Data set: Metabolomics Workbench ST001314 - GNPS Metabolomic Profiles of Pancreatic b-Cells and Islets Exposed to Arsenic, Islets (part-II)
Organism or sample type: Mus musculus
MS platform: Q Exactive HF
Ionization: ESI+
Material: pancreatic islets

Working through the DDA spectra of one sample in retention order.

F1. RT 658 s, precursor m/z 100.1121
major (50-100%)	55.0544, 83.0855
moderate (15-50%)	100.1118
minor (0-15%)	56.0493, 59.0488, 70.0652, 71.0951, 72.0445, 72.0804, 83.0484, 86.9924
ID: Ion formula C6H14N+; adduct and structure open. Class: Organonitrogen compounds. Confidence 1.00.
Peak assignments: m/z 55.0544 C4H7+ (C2H7N lost) | m/z 56.0493 C3H6N+ (C3H8 lost) | m/z 70.0652 C4H8N+ (C2H6 lost) | m/z 72.0804 C4H10N+ (C2H4 lost) | m/z 83.0855 C6H11+ (NH3 lost) | m/z 100.1118 C6H14N+ (precursor)

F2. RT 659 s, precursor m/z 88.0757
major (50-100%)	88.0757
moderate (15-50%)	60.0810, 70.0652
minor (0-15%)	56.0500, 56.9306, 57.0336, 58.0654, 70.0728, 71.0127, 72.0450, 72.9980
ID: Ion C4H10NO+, likely [M+H]+ of C4H9NO; structure open. Confidence 0.96.
Structure candidates for C4H9NO [M+H]+, most likely first: Dimethylacetamide, CC(=O)N(C)C (0.31) | Isobutyramide, CC(C)C(N)=O (0.06) | something else (0.63)
Peak assignments: m/z 56.0500 C3H6N+ (CH4O lost) | m/z 57.0336 C3H5O+ (CH5N lost) | m/z 58.0654 C3H8N+ (CH2O lost) | m/z 60.0810 C3H10N+ (CO lost) | m/z 70.0652 C4H8N+ (H2O lost) | m/z 72.0450 C3H6NO+ (CH4 lost) | m/z 88.0757 C4H10NO+ (precursor)

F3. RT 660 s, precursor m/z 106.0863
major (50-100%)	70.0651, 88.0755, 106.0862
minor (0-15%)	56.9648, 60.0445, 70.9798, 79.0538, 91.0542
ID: Ion formula C4H12NO2+; adduct and structure open. Confidence 1.00.
Peak assignments: m/z 60.0445 C2H6NO+ (C2H6O lost) | m/z 70.0651 C4H8N+ (2 H2O lost) | m/z 88.0755 C4H10NO+ (H2O lost) | m/z 106.0862 C4H12NO2+ (precursor)

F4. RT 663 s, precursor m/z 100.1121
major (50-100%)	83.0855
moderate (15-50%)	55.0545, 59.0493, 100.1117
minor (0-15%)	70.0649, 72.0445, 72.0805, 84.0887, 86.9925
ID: Ion formula C6H14N+; adduct and structure open. Confidence 1.00.
Peak assignments: m/z 55.0545 C4H7+ (C2H7N lost) | m/z 70.0649 C4H8N+ (C2H6 lost) | m/z 72.0805 C4H10N+ (C2H4 lost) | m/z 83.0855 C6H11+ (NH3 lost) | m/z 100.1117 C6H14N+ (precursor)

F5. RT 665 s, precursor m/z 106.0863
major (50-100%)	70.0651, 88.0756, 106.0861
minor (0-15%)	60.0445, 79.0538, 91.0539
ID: Ion formula C4H12NO2+; adduct and structure open. Confidence 1.00.
Peak assignments: m/z 60.0445 C2H6NO+ (C2H6O lost) | m/z 70.0651 C4H8N+ (2 H2O lost) | m/z 88.0756 C4H10NO+ (H2O lost) | m/z 106.0861 C4H12NO2+ (precursor)

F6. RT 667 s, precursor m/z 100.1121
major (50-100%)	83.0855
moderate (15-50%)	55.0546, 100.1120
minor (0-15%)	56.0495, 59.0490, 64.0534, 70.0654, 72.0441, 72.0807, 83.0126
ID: Ion formula C6H14N+; adduct and structure open. Confidence 1.00.
Peak assignments: m/z 55.0546 C4H7+ (C2H7N lost) | m/z 56.0495 C3H6N+ (C3H8 lost) | m/z 70.0654 C4H8N+ (C2H6 lost) | m/z 72.0807 C4H10N+ (C2H4 lost) | m/z 83.0855 C6H11+ (NH3 lost) | m/z 100.1120 C6H14N+ (precursor)

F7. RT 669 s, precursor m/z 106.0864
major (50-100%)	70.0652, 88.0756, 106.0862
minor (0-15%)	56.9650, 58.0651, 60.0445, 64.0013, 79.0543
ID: Ion formula C4H12NO2+; adduct and structure open. Confidence 1.00.
Peak assignments: m/z 60.0445 C2H6NO+ (C2H6O lost) | m/z 70.0652 C4H8N+ (2 H2O lost) | m/z 88.0756 C4H10NO+ (H2O lost) | m/z 106.0862 C4H12NO2+ (precursor)

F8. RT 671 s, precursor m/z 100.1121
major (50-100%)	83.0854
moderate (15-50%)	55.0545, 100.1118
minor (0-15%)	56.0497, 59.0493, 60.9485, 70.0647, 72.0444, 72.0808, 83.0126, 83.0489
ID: Ion formula C6H14N+; adduct and structure open. Confidence 1.00.
Peak assignments: m/z 55.0545 C4H7+ (C2H7N lost) | m/z 56.0497 C3H6N+ (C3H8 lost) | m/z 70.0647 C4H8N+ (C2H6 lost) | m/z 72.0808 C4H10N+ (C2H4 lost) | m/z 83.0854 C6H11+ (NH3 lost) | m/z 100.1118 C6H14N+ (precursor)

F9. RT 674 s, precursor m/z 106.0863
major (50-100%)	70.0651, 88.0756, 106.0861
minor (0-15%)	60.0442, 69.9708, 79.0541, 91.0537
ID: Ion formula C4H12NO2+; adduct and structure open. Confidence 1.00.
Peak assignments: m/z 60.0442 C2H6NO+ (C2H6O lost) | m/z 70.0651 C4H8N+ (2 H2O lost) | m/z 88.0756 C4H10NO+ (H2O lost) | m/z 106.0861 C4H12NO2+ (precursor)

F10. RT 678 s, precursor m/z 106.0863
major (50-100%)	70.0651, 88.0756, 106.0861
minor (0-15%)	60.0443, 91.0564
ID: [M+H]+ of C4H11NO2: Diethanolamine, OCCNCCO. Class: Organonitrogen compounds. Confidence 0.92.
Structure candidates for C4H11NO2 [M+H]+, most likely first: Diethanolamine, OCCNCCO (0.92) | something else (0.08)
Peak assignments: m/z 60.0443 C2H6NO+ (C2H6O lost) | m/z 70.0651 C4H8N+ (2 H2O lost) | m/z 88.0756 C4H10NO+ (H2O lost) | m/z 106.0861 C4H12NO2+ (precursor)

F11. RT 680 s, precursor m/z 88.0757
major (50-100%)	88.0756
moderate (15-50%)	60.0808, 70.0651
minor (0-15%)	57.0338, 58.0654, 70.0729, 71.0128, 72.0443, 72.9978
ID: Ion C4H10NO+, likely [M+H]+ of C4H9NO; structure open. Confidence 0.96.
Structure candidates for C4H9NO [M+H]+, most likely first: Dimethylacetamide, CC(=O)N(C)C (0.31) | Isobutyramide, CC(C)C(N)=O (0.06) | something else (0.63)
Peak assignments: m/z 57.0338 C3H5O+ (CH5N lost) | m/z 58.0654 C3H8N+ (CH2O lost) | m/z 60.0808 C3H10N+ (CO lost) | m/z 70.0651 C4H8N+ (H2O lost) | m/z 72.0443 C3H6NO+ (CH4 lost) | m/z 88.0756 C4H10NO+ (precursor)

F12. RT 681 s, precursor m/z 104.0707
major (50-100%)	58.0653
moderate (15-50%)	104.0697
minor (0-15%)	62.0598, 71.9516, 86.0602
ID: Ion C4H10NO2+, likely [M+H]+ of C4H9NO2; structure open. Confidence 0.91.
Structure candidates for C4H9NO2 [M+H]+, most likely first: 3-amino-1-hydroxybutan-2-one, CC(N)C(=O)CO (0.08) | 1-hydroxy-1-(methylamino)propan-2-one, CNC(O)C(C)=O (0.04) | something else (0.88)
Peak assignments: m/z 58.0653 C3H8N+ (CH2O2 lost) | m/z 62.0598 C2H8NO+ (C2H2O lost) | m/z 86.0602 C4H8NO+ (H2O lost) | m/z 104.0697 C4H10NO2+ (precursor)

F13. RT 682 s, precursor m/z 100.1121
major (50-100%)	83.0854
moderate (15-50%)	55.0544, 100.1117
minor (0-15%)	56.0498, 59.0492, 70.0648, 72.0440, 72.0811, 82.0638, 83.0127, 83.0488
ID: Ion formula C6H14N+; adduct and structure open. Class: Organonitrogen compounds. Confidence 1.00.
Peak assignments: m/z 55.0544 C4H7+ (C2H7N lost) | m/z 56.0498 C3H6N+ (C3H8 lost) | m/z 70.0648 C4H8N+ (C2H6 lost) | m/z 72.0811 C4H10N+ (C2H4 lost) | m/z 83.0854 C6H11+ (NH3 lost) | m/z 100.1117 C6H14N+ (precursor)

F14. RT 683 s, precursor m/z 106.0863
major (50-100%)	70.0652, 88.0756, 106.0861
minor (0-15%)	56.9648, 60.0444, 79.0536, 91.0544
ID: [M+H]+ of C4H11NO2: Diethanolamine, OCCNCCO. Confidence 0.92.
Structure candidates for C4H11NO2 [M+H]+, most likely first: Diethanolamine, OCCNCCO (0.92) | something else (0.08)
Peak assignments: m/z 60.0444 C2H6NO+ (C2H6O lost) | m/z 70.0652 C4H8N+ (2 H2O lost) | m/z 88.0756 C4H10NO+ (H2O lost) | m/z 106.0861 C4H12NO2+ (precursor)

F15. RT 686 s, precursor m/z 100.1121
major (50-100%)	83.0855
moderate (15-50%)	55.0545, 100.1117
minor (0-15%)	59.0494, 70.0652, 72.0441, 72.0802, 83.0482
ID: Ion formula C6H14N+; adduct and structure open. Confidence 1.00.
Peak assignments: m/z 55.0545 C4H7+ (C2H7N lost) | m/z 70.0652 C4H8N+ (C2H6 lost) | m/z 72.0802 C4H10N+ (C2H4 lost) | m/z 83.0855 C6H11+ (NH3 lost) | m/z 100.1117 C6H14N+ (precursor)

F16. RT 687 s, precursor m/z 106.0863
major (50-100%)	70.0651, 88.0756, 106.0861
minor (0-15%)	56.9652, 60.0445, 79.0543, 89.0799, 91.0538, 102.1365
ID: [M+H]+ of C4H11NO2: Diethanolamine, OCCNCCO. Class: Organonitrogen compounds. Confidence 0.92.
Structure candidates for C4H11NO2 [M+H]+, most likely first: Diethanolamine, OCCNCCO (0.92) | something else (0.08)
Peak assignments: m/z 60.0445 C2H6NO+ (C2H6O lost) | m/z 70.0651 C4H8N+ (2 H2O lost) | m/z 88.0756 C4H10NO+ (H2O lost) | m/z 106.0861 C4H12NO2+ (precursor)

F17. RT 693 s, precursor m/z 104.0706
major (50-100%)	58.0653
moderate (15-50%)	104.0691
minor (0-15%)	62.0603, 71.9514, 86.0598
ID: Ion C4H10NO2+, likely [M+H]+ of C4H9NO2; structure open. Confidence 0.91.
Structure candidates for C4H9NO2 [M+H]+, most likely first: 3-amino-1-hydroxybutan-2-one, CC(N)C(=O)CO (0.14) | 1-amino-1-hydroxybutan-2-one, CCC(=O)C(N)O (0.04) | N-Ethylglycine, CCNCC(=O)O (0.03) | something else (0.79)
Peak assignments: m/z 58.0653 C3H8N+ (CH2O2 lost) | m/z 62.0603 C2H8NO+ (C2H2O lost) | m/z 86.0598 C4H8NO+ (H2O lost)

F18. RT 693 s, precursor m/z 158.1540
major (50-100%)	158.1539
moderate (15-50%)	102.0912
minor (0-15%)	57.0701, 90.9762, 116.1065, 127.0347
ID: Ion C9H20NO+, likely [M+H]+ of C9H19NO; structure open. Confidence 0.98.
Peak assignments: m/z 57.0701 C4H9+ | m/z 102.0912 C5H12NO+ (C4H8 lost) | m/z 158.1539 C9H20NO+ (precursor)

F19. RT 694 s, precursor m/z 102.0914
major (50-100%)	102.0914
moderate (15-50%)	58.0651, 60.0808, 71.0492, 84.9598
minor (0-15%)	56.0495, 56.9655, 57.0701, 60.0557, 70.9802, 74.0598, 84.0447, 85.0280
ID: Ion formula C5H12NO+; adduct and structure open. Confidence 1.00.
Peak assignments: m/z 56.0495 C3H6N+ (C2H6O lost) | m/z 57.0701 C4H9+ (CH3NO lost) | m/z 58.0651 C3H8N+ (C2H4O lost) | m/z 60.0808 C3H10N+ (C2H2O lost) | m/z 71.0492 C4H7O+ (CH5N lost) | m/z 74.0598 C3H8NO+ (C2H4 lost) | m/z 102.0914 C5H12NO+ (precursor)

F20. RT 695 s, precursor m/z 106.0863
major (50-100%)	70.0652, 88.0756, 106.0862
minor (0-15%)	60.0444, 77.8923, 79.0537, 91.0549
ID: [M+H]+ of C4H11NO2: Diethanolamine, OCCNCCO. Confidence 0.92.
Structure candidates for C4H11NO2 [M+H]+, most likely first: Diethanolamine, OCCNCCO (0.92) | something else (0.08)
Peak assignments: m/z 60.0444 C2H6NO+ (C2H6O lost) | m/z 70.0652 C4H8N+ (2 H2O lost) | m/z 88.0756 C4H10NO+ (H2O lost) | m/z 106.0862 C4H12NO2+ (precursor)

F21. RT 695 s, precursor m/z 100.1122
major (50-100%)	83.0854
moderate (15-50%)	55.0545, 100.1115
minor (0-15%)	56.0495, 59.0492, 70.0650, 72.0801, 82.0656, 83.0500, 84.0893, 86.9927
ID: Ion formula C6H14N+; adduct and structure open. Confidence 1.00.
Peak assignments: m/z 55.0545 C4H7+ (C2H7N lost) | m/z 56.0495 C3H6N+ (C3H8 lost) | m/z 70.0650 C4H8N+ (C2H6 lost) | m/z 72.0801 C4H10N+ (C2H4 lost) | m/z 83.0854 C6H11+ (NH3 lost) | m/z 100.1115 C6H14N+ (precursor)

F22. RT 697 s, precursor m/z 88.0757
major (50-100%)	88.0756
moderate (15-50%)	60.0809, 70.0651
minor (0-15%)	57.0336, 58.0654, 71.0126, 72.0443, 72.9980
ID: Ion formula C4H10NO+; adduct and structure open. Confidence 1.00.
Peak assignments: m/z 57.0336 C3H5O+ (CH5N lost) | m/z 58.0654 C3H8N+ (CH2O lost) | m/z 60.0809 C3H10N+ (CO lost) | m/z 70.0651 C4H8N+ (H2O lost) | m/z 72.0443 C3H6NO+ (CH4 lost) | m/z 88.0756 C4H10NO+ (precursor)

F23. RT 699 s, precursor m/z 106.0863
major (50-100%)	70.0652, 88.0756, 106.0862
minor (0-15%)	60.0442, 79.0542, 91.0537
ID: [M+H]+ of C4H11NO2: Diethanolamine, OCCNCCO. Confidence 0.92.
Structure candidates for C4H11NO2 [M+H]+, most likely first: Diethanolamine, OCCNCCO (0.92) | something else (0.08)
Peak assignments: m/z 60.0442 C2H6NO+ (C2H6O lost) | m/z 70.0652 C4H8N+ (2 H2O lost) | m/z 88.0756 C4H10NO+ (H2O lost) | m/z 106.0862 C4H12NO2+ (precursor)

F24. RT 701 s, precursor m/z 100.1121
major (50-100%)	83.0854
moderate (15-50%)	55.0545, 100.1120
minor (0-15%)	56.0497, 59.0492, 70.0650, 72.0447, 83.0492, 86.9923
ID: Ion formula C6H14N+; adduct and structure open. Class: Organonitrogen compounds. Confidence 1.00.
Peak assignments: m/z 55.0545 C4H7+ (C2H7N lost) | m/z 56.0497 C3H6N+ (C3H8 lost) | m/z 70.0650 C4H8N+ (C2H6 lost) | m/z 83.0854 C6H11+ (NH3 lost) | m/z 100.1120 C6H14N+ (precursor)

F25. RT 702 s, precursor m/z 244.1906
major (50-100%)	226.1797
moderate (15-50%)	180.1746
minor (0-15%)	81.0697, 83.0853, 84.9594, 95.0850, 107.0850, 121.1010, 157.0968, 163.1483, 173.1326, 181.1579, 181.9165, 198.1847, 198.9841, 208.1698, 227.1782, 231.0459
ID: Ion C13H26NO3+, likely [M+H]+ of C13H25NO3; structure open. Class: Fatty Acyls. Confidence 0.96.
Structure candidates for C13H25NO3 [M+H]+, most likely first: 13-amino-13-oxotridecanoic acid, NC(=O)CCCCCCCCCCCC(=O)O (in silico) (0.21) | something else (0.79)
Peak assignments: m/z 81.0697 C6H9+ | m/z 83.0853 C6H11+ | m/z 95.0850 C7H11+ | m/z 107.0850 C8H11+ | m/z 163.1483 C12H19+ (CH7NO3 lost) | m/z 180.1746 C12H22N+ (CH2O2 + H2O lost) | m/z 181.1579 C12H21O+ (CH5NO2 lost) | m/z 198.1847 C12H24NO+ (CH2O2 lost) | m/z 208.1698 C13H22NO+ (2 H2O lost) | m/z 226.1797 C13H24NO2+ (H2O lost)

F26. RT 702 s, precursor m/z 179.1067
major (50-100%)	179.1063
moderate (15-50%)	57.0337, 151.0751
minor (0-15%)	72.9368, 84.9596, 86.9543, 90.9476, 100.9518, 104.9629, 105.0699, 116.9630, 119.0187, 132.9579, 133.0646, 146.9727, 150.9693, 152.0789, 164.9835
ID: Ion C11H15O2+, likely [M+H]+ of C11H14O2; structure open. Confidence 0.92.
Structure candidates for C11H14O2 [M+H]+, most likely first: 1-(4-ethoxyphenyl)propan-1-one, CCOc1ccc(C(=O)CC)cc1 (0.20) | something else (0.80)
Peak assignments: m/z 57.0337 C3H5O+ | m/z 133.0646 C9H9O+ (C2H6O lost) | m/z 151.0751 C9H11O2+ (C2H4 lost) | m/z 179.1063 C11H15O2+ (precursor)

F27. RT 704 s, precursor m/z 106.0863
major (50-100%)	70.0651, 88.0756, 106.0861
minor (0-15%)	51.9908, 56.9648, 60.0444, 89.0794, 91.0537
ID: Ion formula C4H12NO2+; adduct and structure open. Confidence 1.00.
Peak assignments: m/z 60.0444 C2H6NO+ (C2H6O lost) | m/z 70.0651 C4H8N+ (2 H2O lost) | m/z 88.0756 C4H10NO+ (H2O lost) | m/z 106.0861 C4H12NO2+ (precursor)

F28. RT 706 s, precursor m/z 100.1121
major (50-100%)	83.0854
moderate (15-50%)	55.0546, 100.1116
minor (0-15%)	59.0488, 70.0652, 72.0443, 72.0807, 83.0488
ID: Ion formula C6H14N+; adduct and structure open. Confidence 1.00.
Peak assignments: m/z 55.0546 C4H7+ (C2H7N lost) | m/z 70.0652 C4H8N+ (C2H6 lost) | m/z 72.0807 C4H10N+ (C2H4 lost) | m/z 83.0854 C6H11+ (NH3 lost) | m/z 100.1116 C6H14N+ (precursor)

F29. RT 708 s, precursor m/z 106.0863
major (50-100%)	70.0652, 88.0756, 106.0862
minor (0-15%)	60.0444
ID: [M+H]+ of C4H11NO2: Diethanolamine, OCCNCCO. Confidence 0.92.
Structure candidates for C4H11NO2 [M+H]+, most likely first: Diethanolamine, OCCNCCO (0.92) | something else (0.08)
Peak assignments: m/z 60.0444 C2H6NO+ (C2H6O lost) | m/z 70.0652 C4H8N+ (2 H2O lost) | m/z 88.0756 C4H10NO+ (H2O lost) | m/z 106.0862 C4H12NO2+ (precursor)
